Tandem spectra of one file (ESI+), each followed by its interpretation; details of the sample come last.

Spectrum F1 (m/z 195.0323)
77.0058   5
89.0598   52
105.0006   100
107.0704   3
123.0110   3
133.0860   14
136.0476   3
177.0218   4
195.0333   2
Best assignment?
Best ion formula, uncertain: C6H11O5S+. tR 54 s.
Annotated peaks: 77.0058 C2H5OS+ (loss of C4H6O4) | 89.0598 C4H9O2+ (loss of C2H2O3S) | 105.0006 C3H5O2S+ (loss of C3H6O3) | 177.0218 C6H9O4S+ (loss of H2O) | 195.0333 C6H11O5S+ (precursor)

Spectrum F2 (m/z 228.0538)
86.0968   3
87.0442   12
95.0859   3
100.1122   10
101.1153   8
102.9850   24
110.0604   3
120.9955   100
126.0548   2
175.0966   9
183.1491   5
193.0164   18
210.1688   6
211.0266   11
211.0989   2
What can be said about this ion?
Ion formula C6H14NO6S+; adduct and structure open. tR 62 s.
Annotated peaks: 87.0442 C4H7O2+ (loss of C2H7NO4S) | 102.9850 C3H3O2S+ (loss of C3H11NO4) | 120.9955 C3H5O3S+ (loss of C3H9NO3) | 193.0164 C6H9O5S+ (loss of H2O + NH3) | 211.0266 C6H11O6S+ (loss of NH3)

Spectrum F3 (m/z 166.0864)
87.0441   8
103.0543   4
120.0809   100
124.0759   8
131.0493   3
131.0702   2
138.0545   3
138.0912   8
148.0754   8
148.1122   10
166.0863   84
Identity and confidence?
Ion formula C9H12NO2+; adduct and structure open. tR 74 s.
Annotated peaks: 87.0441 C4H7O2+ (loss of C5H5N) | 103.0543 C8H7+ (loss of CH5NO2) | 120.0809 C8H10N+ (loss of CH2O2) | 124.0759 C7H10NO+ (loss of C2H2O) | 138.0912 C8H12NO+ (loss of CO) | 148.0754 C9H10NO+ (loss of H2O) | 166.0863 C9H12NO2+ (precursor)

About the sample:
Source given for the study: environmental samples
Acquired on: Q Exactive
Study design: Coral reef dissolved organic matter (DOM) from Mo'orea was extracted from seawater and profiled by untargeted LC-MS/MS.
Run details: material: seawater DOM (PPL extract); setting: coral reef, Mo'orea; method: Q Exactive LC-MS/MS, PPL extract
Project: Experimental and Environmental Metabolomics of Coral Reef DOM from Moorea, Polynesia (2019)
